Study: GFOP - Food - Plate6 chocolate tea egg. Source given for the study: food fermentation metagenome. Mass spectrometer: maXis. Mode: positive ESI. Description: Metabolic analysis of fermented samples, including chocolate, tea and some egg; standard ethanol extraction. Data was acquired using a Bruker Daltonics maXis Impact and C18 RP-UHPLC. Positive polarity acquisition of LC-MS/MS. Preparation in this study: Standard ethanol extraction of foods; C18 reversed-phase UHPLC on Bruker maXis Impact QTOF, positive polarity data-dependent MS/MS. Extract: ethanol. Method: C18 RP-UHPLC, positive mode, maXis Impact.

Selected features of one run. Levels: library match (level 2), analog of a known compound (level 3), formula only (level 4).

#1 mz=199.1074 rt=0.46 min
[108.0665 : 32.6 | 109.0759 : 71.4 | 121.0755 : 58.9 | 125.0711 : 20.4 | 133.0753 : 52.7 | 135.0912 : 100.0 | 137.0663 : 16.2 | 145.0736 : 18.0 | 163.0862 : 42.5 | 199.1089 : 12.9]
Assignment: Likely formula C9H14N2O3 ([M+H]+, ion C9H15N2O3+). Likely class: Diazines. (p = 1.00).
Assigned peaks: 109.0759 = C6H9N2+ (loss of C3H6O3); 121.0755 = C7H9N2+ (loss of C2H6O3); 125.0711 = C6H9N2O+ (loss of C3H6O2); 133.0753 = C8H9N2+ (loss of CH6O3); 135.0912 = C8H11N2+ (loss of CH2O2 + H2O); 163.0862 = C9H11N2O+ (loss of 2 H2O); 199.1089 = C9H15N2O3+ precursor
Candidates for C9H14N2O3 [M+H]+, with the chance of each: 2-Methyl-3-(2',3',4'-trihydroxybutyl)pyrazine, Cc1nccnc1CC(O)C(O)CO: 0.36; 4-(6-methylpyrazin-2-yl)butane-1,2,3-triol, Cc1cncc(CC(O)C(O)CO)n1: 0.17; something else: 0.47

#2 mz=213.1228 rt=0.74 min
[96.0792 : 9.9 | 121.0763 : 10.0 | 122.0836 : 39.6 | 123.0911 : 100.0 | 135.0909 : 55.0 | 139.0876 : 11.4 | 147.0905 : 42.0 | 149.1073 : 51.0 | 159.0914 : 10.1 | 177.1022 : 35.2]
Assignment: Likely formula C10H16N2O3 ([M+H]+, ion C10H17N2O3+). Likely class: Diazines. (p = 0.99).
Assigned peaks: 121.0763 = C7H9N2+ (loss of C3H8O3); 122.0836 = C7H10N2+•; 123.0911 = C7H11N2+ (loss of C3H6O3); 135.0909 = C8H11N2+ (loss of C2H6O3); 147.0905 = C9H11N2+ (loss of CH6O3); 149.1073 = C9H13N2+ (loss of CH2O2 + H2O); 159.0914 = C10H11N2+ (loss of 3 H2O); 177.1022 = C10H13N2O+ (loss of 2 H2O)
Candidates for C10H16N2O3 [M+H]+, with the chance of each: 4-(5,6-dimethylpyrazin-2-yl)butane-1,2,3-triol, Cc1ncc(CC(O)C(O)CO)nc1C: 0.13; Cc1cnc(C)c(CC(O)C(O)CO)n1 (in silico): 0.06; Cc1cnc(CC(O)C(O)CO)c(C)n1 (in silico): 0.03; something else: 0.78

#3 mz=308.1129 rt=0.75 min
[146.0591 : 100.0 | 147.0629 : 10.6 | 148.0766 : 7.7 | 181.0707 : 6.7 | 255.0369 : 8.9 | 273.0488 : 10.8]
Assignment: Likely formula C15H17NO6 ([M+H]+, ion C15H18NO6+). (p = 0.91).
Assigned peaks: 146.0591 = C9H8NO+ (loss of C6H10O5); 181.0707 = C6H13O6+ (loss of C9H5N)

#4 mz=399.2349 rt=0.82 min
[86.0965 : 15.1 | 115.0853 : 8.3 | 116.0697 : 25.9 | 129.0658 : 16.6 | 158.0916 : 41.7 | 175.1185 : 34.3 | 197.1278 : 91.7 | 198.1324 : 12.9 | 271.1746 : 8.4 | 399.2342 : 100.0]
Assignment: Likely formula C17H30N6O5 ([M+H]+, ion C17H31N6O5+). Likely class: Polypeptides. (p = 0.98).
Assigned peaks: 86.0965 = C5H12N+; 115.0853 = C5H11N2O+; 116.0697 = C5H10NO2+; 129.0658 = C5H9N2O2+; 158.0916 = C6H12N3O2+; 175.1185 = C6H15N4O2+; 197.1278 = C10H17N2O2+; 271.1746 = C12H23N4O3+ (loss of C5H8N2O2); 399.2342 = C17H31N6O5+ precursor
Candidates for C17H30N6O5 [M+H]+, with the chance of each: CC(C)CC(NC(=O)C1CCC(=O)N1)C(=O)NC(CCCN=C(N)N)C(=O)O: 0.45; Pyroglutamylisoleucylarginine, CCC(C)C(NC(=O)C1CCC(=O)N1)C(=O)NC(CCCN=C(N)N)C(=O)O: 0.12; something else: 0.43

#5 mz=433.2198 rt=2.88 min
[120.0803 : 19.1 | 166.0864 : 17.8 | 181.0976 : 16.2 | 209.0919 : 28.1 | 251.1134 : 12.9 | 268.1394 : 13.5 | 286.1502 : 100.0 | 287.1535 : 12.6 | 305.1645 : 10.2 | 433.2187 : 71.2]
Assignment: Likely formula C20H28N6O5 ([M+H]+, ion C20H29N6O5+). Likely class: Polypeptides. (p = 0.97).
Assigned peaks: 120.0803 = C8H10N+; 166.0864 = C9H12NO2+; 209.0919 = C10H13N2O3+; 251.1134 = C11H15N4O3+ (loss of C9H14N2O2); 268.1394 = C11H18N5O3+ (loss of C9H11NO2); 286.1502 = C11H20N5O4+ (loss of C9H9NO); 433.2187 = C20H29N6O5+ precursor
Candidates, with the chance of each: N=C(N)NCCCC(NC(=O)C1CCC(=O)N1)C(=O)NC(Cc1ccccc1)C(=O)O as [M+H]+ (in silico): 0.14; Glu-Arg-Phe, NC(N)=NCCCC(NC(=O)C(N)CCC(=O)O)C(=O)NC(Cc1ccccc1)C(=O)O as [M+H-H2O]+: 0.04; something else: 0.82

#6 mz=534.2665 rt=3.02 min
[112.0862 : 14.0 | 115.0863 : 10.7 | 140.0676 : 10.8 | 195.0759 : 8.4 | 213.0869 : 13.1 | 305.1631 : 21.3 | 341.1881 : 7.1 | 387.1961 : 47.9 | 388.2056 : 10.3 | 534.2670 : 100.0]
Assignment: Likely formula C24H35N7O7 ([M+H]+, ion C24H36N7O7+). (p = 0.91).
Assigned peaks: 112.0862 = C5H10N3+; 115.0863 = C5H11N2O+; 195.0759 = C9H11N2O3+; 305.1631 = C20H21N2O+; 387.1961 = C15H27N6O6+ (loss of C9H9NO); 534.2670 = C24H36N7O7+ precursor
Candidates for C24H35N7O7 [M+H]+, with the chance of each: CC(O)C(NC(=O)C1CCC(=O)N1)C(=O)NC(CCCNC(=N)N)C(=O)NC(Cc1ccccc1)C(=O)O (in silico): 0.17; something else: 0.83

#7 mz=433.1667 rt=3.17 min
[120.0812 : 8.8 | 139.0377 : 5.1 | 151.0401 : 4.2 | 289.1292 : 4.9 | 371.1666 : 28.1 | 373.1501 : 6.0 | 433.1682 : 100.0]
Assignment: Unknown.

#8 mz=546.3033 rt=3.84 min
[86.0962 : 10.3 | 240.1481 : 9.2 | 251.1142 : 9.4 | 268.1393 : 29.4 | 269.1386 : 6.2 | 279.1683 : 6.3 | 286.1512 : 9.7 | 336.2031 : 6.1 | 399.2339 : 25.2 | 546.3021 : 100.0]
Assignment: Likely formula C26H39N7O6 ([M+H]+, ion C26H40N7O6+). Likely class: Polypeptides. (p = 0.97).
Assigned peaks: 86.0962 = C5H12N+; 240.1481 = C15H18N3+; 268.1393 = C11H18N5O3+; 279.1683 = C15H23N2O3+; 399.2339 = C17H31N6O5+ (loss of C9H9NO); 546.3021 = C26H40N7O6+ precursor
Candidates for C26H39N7O6 [M+H]+, with the chance of each: CC(C)CC(NC(=O)C(CCCNC(=N)N)NC(=O)C1CCC(=O)N1)C(=O)NC(Cc1ccccc1)C(=O)O (in silico): 0.09; CCC(C)C(NC(=O)C(CCCNC(=N)N)NC(=O)C1CCC(=O)N1)C(=O)NC(Cc1ccccc1)C(=O)O (in silico): 0.08; something else: 0.83

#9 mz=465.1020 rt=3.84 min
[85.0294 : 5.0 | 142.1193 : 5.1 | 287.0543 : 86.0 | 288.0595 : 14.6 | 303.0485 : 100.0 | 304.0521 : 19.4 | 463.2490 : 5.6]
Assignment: Ion formula C21H21O12+; adduct and structure open. Likely class: Flavonoids. (p = 1.00).
Assigned peaks: 287.0543 = C15H11O6+ (loss of C6H10O6); 303.0485 = C15H11O7+ (loss of C6H10O5)

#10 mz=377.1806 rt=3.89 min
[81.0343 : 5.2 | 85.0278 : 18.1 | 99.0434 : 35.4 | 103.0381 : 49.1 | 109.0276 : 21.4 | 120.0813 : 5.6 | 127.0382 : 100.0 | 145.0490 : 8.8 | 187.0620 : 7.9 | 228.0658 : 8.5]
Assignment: Ion formula C17H29O9+; adduct and structure open. (p = 0.93).
Assigned peaks: 85.0278 = C4H5O2+; 99.0434 = C5H7O2+; 103.0381 = C4H7O3+; 109.0276 = C6H5O2+; 127.0382 = C6H7O3+; 145.0490 = C6H9O4+
Candidates for C17H30O10 [M+H-H2O]+, with the chance of each: CCCC(C)OC1OC(COC(=O)CC(C)(O)CC(=O)O)C(O)C(O)C1O: 0.11; something else: 0.89

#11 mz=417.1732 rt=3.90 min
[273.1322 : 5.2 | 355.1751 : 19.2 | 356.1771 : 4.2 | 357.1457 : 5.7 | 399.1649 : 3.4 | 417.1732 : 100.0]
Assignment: C21H23F2N4O3+ fits the precursor and fragments; [M+H]+ of C21H22F2N4O3. Structure not assigned.
Assigned peaks: 273.1322 = C14H17N4O2+ (loss of C7H6F2O); 355.1751 = C19H23N4O3+ (loss of C2F2); 357.1457 = C19H20FN3O3+•; 417.1732 = C21H23F2N4O3+ precursor

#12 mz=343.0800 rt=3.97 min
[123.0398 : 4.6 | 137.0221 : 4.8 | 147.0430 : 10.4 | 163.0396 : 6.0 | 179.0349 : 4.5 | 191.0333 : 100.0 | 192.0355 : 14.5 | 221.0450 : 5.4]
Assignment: Likely formula C18H14O7 ([M+H]+, ion C18H15O7+). Likely class: Flavonoids. (p = 1.00).
Assigned peaks: 137.0221 = C7H5O3+; 147.0430 = C9H7O2+ (loss of C9H8O5); 191.0333 = C10H7O4+ (loss of C8H8O3)
Candidates for C18H14O7 [M+H]+, with the chance of each: O=c1ccc2c(O)cc3c(c2o1)CC(O)C(c1ccc(O)c(O)c1)O3: 0.14; Phyllocoumarin, O=c1ccc2c3c(c(O)cc2o1)CC(O)C(c1ccc(O)c(O)c1)O3: 0.10; something else: 0.76

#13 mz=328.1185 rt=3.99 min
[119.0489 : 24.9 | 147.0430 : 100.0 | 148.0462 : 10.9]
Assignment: Level 2: N-Coumaroyltyrosine | C18H17NO5 | [M+H]+ | O=C(O)C(Cc1ccc(O)cc1)N=C(O)C=Cc1ccc(O)cc1 The spectrum does not separate it from O=C(CCc1ccc(O)cc1)N=C(Cc1ccc(O)cc1)C(=O)O. Belongs to Organic acids and derivatives / Carboxylic acids and derivatives.
Assigned peaks: 119.0489 = C8H7O+; 147.0430 = C9H7O2+ (loss of C9H11NO3)

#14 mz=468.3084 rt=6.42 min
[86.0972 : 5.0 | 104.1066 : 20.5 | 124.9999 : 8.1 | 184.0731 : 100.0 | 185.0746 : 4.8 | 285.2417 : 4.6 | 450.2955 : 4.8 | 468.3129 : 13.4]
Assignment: Level 3: LPC 14:0 | C22H46NO7P | [M+H]+.
Assigned peaks: 104.1066 = C5H14NO+; 124.9999 = C2H6O4P+; 285.2417 = C17H33O3+ (loss of C5H14NO4P); 450.2955 = C22H45NO6P+ (loss of H2O)

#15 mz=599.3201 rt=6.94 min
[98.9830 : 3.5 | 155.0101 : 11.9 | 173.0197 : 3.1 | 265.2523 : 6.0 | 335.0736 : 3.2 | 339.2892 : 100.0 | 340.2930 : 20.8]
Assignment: Likely formula C27H51O12P ([M+H]+, ion C27H52O12P+). Likely class: Glycerophospholipids. (p = 0.99).
Assigned peaks: 155.0101 = C3H8O5P+; 265.2523 = C18H33O+; 339.2892 = C21H39O3+

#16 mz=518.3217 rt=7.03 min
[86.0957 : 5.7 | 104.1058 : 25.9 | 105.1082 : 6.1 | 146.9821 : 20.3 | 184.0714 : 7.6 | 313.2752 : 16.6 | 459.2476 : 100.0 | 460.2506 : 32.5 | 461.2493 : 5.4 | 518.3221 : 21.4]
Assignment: Lipid LPC 16:0 (C24H50NO7P, [M+Na]+); chains and positions are not fixed. (p = 0.96).
Assigned peaks: 86.0957 = C5H12N+; 104.1058 = C5H14NO+; 146.9821 = C2H5NaO4P+; 313.2752 = C22H35N+•; 459.2476 = C21H41NaO7P+ (loss of C3H9N); 518.3221 = C24H50NNaO7P+ precursor

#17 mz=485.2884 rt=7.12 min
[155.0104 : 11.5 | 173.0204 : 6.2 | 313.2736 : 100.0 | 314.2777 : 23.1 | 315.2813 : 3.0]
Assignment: C22H45O9P, seen as [M+H]+: LPG 16:0. Compound class: lysophosphatidylglycerol.
Assigned peaks: 155.0104 = C3H8O5P+; 173.0204 = C3H10O6P+; 313.2736 = C19H37O3+ (loss of C3H9O6P)

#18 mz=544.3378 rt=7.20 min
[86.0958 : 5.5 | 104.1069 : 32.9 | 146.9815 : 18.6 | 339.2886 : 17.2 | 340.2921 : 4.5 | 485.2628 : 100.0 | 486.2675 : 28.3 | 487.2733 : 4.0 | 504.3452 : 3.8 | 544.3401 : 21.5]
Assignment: [M+Na]+ of C26H52NO7P. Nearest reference: LPC 18:1; the fit is partial. Class: lysophosphatidylcholine.
Assigned peaks: 86.0958 = C5H12N+; 104.1069 = C5H14NO+; 146.9815 = C2H5NaO4P+; 339.2886 = C21H39O3+; 485.2628 = C23H43NaO7P+ (loss of C3H9N); 544.3401 = C26H52NNaO7P+ precursor

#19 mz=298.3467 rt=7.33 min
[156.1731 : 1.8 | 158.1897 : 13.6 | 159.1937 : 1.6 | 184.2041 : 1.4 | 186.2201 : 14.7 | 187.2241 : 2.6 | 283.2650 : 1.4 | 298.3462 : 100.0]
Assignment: Ion formula C20H44N+; adduct and structure open. Likely class: Organonitrogen compounds. (p = 1.00).
Assigned peaks: 156.1731 = C10H22N+ (loss of C10H22); 158.1897 = C10H24N+ (loss of C10H20); 186.2201 = C12H28N+ (loss of C8H16); 298.3462 = C20H44N+ precursor

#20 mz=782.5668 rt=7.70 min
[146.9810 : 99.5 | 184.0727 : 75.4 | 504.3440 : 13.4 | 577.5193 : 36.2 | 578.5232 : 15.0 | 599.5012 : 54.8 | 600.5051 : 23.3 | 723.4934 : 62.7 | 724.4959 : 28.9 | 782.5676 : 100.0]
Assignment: Lipid PC 34:1 (C42H82NO8P, [M+Na]+); chains and positions are not fixed. (p = 0.92).
Assigned peaks: 146.9810 = C2H5NaO4P+; 504.3440 = C26H51NO6P+; 723.4934 = C39H73NaO8P+ (loss of C3H9N); 782.5676 = C42H82NNaO8P+ precursor

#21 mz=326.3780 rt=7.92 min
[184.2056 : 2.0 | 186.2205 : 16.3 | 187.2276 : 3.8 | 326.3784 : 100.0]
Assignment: Didecyl-dimethylammonium, CCCCCCCCCC[N+](C)(C)CCCCCCCCCC or a close isomer (C22H48N, [M]+). Likely class: Organonitrogen compounds. (p = 0.96).
Assigned peaks: 184.2056 = C12H26N+ (loss of C10H22); 186.2205 = C12H28N+ (loss of C10H20); 326.3784 = C22H48N+ precursor
Candidates for C22H48N [M]+, with the chance of each: Didecyl-dimethylammonium, CCCCCCCCCC[N+](C)(C)CCCCCCCCCC: 0.96; something else: 0.04

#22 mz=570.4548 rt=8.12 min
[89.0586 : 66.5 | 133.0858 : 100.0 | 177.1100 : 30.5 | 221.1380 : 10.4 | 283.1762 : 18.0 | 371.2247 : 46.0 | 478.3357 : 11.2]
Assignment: Likely formula C29H60O9 ([M+NH4]+, ion C29H64NO9+). Likely class: Organooxygen compounds. (p = 0.94).
Assigned peaks: 89.0586 = C4H9O2+; 133.0858 = C6H13O3+; 221.1380 = C10H21O5+; 283.1762 = C15H25NO4+•; 371.2247 = C16H35O9+ (loss of C13H29N)
Candidates for C29H60O9 [M+NH4]+, with the chance of each: CCCCCCCCCCCC(C)OCCOCCOCCOCCOCCOCCOCCOCCO: 0.26; CCCCCCCCCCCCCOCCOCCOCCOCCOCCOCCOCCOCCO: 0.14; CCCCCCCCCCC(CC)OCCOCCOCCOCCOCCOCCOCCOCCO (in silico): 0.04; CCCCCCC(CCCCCC)OCCOCCOCCOCCOCCOCCOCCOCCO (in silico): 0.03; something else: 0.53

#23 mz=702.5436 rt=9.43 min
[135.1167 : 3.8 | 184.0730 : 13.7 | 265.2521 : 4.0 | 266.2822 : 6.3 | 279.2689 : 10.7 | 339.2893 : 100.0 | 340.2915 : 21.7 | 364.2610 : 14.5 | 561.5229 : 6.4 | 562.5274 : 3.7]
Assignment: Ion formula C39H77NO7P+; adduct and structure open. Likely class: Glycerophospholipids. (p = 1.00).
Assigned peaks: 265.2521 = C18H33O+; 266.2822 = C18H36N+; 339.2893 = C21H39O3+; 561.5229 = C37H69O3+ (loss of C2H8NO4P)

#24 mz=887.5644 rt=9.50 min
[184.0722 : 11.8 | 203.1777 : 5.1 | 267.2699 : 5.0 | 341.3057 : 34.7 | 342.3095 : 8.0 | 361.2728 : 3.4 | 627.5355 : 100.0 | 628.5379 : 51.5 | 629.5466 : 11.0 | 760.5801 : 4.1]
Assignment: Likely formula C47H83O13P ([M+H]+, ion C47H84O13P+). Likely class: Glycerophospholipids. (p = 0.99).
Assigned peaks: 203.1777 = C15H23+; 627.5355 = C41H71O4+; 628.5379 = C41H72O4+•; 629.5466 = C41H73O4+

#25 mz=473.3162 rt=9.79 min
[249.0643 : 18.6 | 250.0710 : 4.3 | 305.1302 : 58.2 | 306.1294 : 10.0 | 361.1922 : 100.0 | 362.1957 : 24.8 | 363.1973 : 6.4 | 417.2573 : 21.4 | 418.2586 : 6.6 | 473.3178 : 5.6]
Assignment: Likely formula C29H45O3P ([M+H]+, ion C29H46O3P+). Likely class: Benzene and substituted derivatives. (p = 0.94).
Assigned peaks: 305.1302 = C17H22O3P+ (loss of C12H24); 361.1922 = C21H30O3P+ (loss of C8H16); 473.3178 = C29H46O3P+ precursor
Candidates for C29H45O3P [M+H]+, with the chance of each: CC(C)(C)c1ccc(OP(C)(=O)Oc2ccc(C(C)(C)C)cc2C(C)(C)C)c(C(C)(C)C)c1: 0.25; bis(2,4-ditert-butylphenyl) methyl phosphite, COP(Oc1ccc(C(C)(C)C)cc1C(C)(C)C)Oc1ccc(C(C)(C)C)cc1C(C)(C)C: 0.14; Cc1cc(C(C)(C)C)c(OP(O)Oc2ccc(C(C)(C)C)cc2C(C)(C)C)c(C(C)(C)C)c1: 0.11; something else: 0.50

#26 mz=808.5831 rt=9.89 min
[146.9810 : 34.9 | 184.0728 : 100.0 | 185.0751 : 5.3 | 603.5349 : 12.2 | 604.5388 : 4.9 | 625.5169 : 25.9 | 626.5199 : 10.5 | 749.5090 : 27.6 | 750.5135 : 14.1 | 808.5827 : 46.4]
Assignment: Ion formula C44H84NNaO8P+; adduct and structure open. Likely class: Glycerophospholipids. Another ion of the same compound would help confirm this. (p = 0.95).
Assigned peaks: 146.9810 = C2H5NaO4P+; 749.5090 = C41H75NaO8P+ (loss of C3H9N); 750.5135 = C41H76NaO8P+•; 808.5827 = C44H84NNaO8P+ precursor

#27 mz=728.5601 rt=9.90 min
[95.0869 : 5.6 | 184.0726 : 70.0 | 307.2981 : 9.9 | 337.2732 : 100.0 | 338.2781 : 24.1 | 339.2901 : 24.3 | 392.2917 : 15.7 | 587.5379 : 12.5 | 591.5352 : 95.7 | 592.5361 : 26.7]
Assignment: Ion formula C41H79NO7P+; adduct and structure open. Likely class: Glycerophospholipids. (p = 1.00).
Assigned peaks: 307.2981 = C21H39O+; 337.2732 = C21H37O3+; 339.2901 = C24H37N+•; 587.5379 = C39H71O3+ (loss of C2H8NO4P); 591.5352 = C38H71O4+ (loss of C3H8NO3P)

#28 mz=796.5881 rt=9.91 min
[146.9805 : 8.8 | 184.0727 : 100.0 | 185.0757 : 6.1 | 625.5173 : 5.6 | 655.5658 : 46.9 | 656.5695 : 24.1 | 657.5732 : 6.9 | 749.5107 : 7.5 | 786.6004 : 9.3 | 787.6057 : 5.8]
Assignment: Ion formula C45H83NO8P+; adduct and structure open. Likely class: Glycerophospholipids. (p = 1.00).
Assigned peaks: 655.5658 = C43H75O4+ (loss of C2H8NO4P); 656.5695 = C39H79NO4P+ (loss of C6H4O4)

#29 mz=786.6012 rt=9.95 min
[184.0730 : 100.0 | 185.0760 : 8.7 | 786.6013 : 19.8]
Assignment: Level 3: PC 36:2 | C44H84NO8P | [M+H]+.

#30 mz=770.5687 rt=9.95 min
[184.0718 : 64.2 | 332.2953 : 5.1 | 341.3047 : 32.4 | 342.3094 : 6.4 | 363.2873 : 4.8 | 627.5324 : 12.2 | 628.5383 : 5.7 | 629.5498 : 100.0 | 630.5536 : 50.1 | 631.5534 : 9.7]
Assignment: Ion formula C43H81NO8P+; adduct and structure open. Likely class: Glycerophospholipids. (p = 1.00).
Assigned peaks: 341.3047 = C21H41O3+; 363.2873 = C23H39O3+; 627.5324 = C41H71O4+ (loss of C2H10NO4P); 629.5498 = C41H73O4+ (loss of C2H8NO4P); 630.5536 = C37H77NO4P+ (loss of C6H4O4)
